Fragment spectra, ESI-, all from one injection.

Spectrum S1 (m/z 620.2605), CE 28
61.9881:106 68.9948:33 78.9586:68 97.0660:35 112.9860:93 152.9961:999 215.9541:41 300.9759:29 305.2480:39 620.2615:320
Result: Unknown. Retention 268 s.

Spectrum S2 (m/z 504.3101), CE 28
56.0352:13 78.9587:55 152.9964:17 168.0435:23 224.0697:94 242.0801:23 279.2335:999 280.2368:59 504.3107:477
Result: The ion is C25H47NO7P-. Class: Glycerophospholipids. Retention 271 s.
Assigned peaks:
78.9587 O3P-
224.0697 C7H15NO5P-
279.2335 C18H31O2-
504.3107 precursor

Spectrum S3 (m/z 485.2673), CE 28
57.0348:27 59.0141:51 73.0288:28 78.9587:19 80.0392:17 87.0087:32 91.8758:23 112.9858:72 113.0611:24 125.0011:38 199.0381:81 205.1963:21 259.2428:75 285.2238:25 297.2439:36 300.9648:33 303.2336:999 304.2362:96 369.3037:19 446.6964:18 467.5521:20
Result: Not annotated. Retention 272 s.

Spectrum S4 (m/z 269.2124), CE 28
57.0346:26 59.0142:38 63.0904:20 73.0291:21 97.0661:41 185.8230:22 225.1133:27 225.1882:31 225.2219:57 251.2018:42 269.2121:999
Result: The ion is C16H29O3-. Retention 269 s.
Candidates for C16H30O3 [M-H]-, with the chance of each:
16-oxohexadecanoic acid, O=CCCCCCCCCCCCCCCC(=O)O 0.12
11-Oxohexadecanoic acid, CCCCCC(=O)CCCCCCCCCC(=O)O 0.05
9-Oxohexadecanoic acid, CCCCCCCC(=O)CCCCCCCC(=O)O 0.03
none of these 0.80
Assigned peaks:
57.0346 C3H5O-
59.0142 C2H3O2-
73.0291 C3H5O2- (loss of C13H24O)
97.0661 C6H9O- (loss of C10H20O2)
225.2219 C15H29O- (loss of CO2)
251.2018 C16H27O2- (loss of H2O)
269.2121 precursor

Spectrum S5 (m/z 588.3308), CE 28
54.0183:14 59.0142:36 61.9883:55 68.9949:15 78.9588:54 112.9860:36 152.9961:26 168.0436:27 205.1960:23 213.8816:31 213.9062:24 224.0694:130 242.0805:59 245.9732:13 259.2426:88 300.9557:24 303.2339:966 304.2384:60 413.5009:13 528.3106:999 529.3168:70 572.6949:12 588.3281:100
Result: Fragments are those of a lysophosphatidylcholine. Mass fits LPC 20:4, C28H50NO7P, as [M+HCOO]-. Retention 269 s.
Assigned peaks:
78.9588 O3P-
224.0694 C7H15NO5P-
242.0805 C7H17NO6P-
259.2426 C19H31-
303.2339 C20H31O2-
528.3106 C27H47NO7P- (loss of C2H4O2)
588.3281 precursor

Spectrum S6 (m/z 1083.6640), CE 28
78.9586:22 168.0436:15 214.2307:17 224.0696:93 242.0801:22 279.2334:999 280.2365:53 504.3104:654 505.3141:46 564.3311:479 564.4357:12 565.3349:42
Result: Not annotated. Retention 270 s.

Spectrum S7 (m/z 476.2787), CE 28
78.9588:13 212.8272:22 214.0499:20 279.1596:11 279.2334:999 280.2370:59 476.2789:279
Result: lysophosphatidylethanolamine; LPE 18:2; C23H44NO7P; [M-H]-. Double-bond position and branching are not determined. Retention 269 s.
Assigned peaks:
279.2334 C18H31O2- (loss of C5H12NO5P)
476.2789 precursor

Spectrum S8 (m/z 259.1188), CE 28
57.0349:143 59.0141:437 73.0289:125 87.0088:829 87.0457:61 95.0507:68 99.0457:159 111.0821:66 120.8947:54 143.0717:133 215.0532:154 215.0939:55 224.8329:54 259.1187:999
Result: The ion is C12H19O6-. Retention 272 s.
Assigned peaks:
57.0349 C3H5O-
59.0141 C2H3O2-
73.0289 C3H5O2- (loss of C9H14O4)
87.0088 C3H3O3- (loss of C9H16O3)
87.0457 C4H7O2- (loss of C8H12O4)
95.0507 C6H7O- (loss of C6H12O5)
99.0457 C5H7O2- (loss of C7H12O4)
111.0821 C7H11O- (loss of C5H8O5)
143.0717 C7H11O3- (loss of C5H8O3)
259.1187 precursor

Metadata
Source: Mus musculus
Acquired on: Thermo Q Exactive HF hybrid Orbitrap
Material: liver
Medium: standard chow diet
Dataset: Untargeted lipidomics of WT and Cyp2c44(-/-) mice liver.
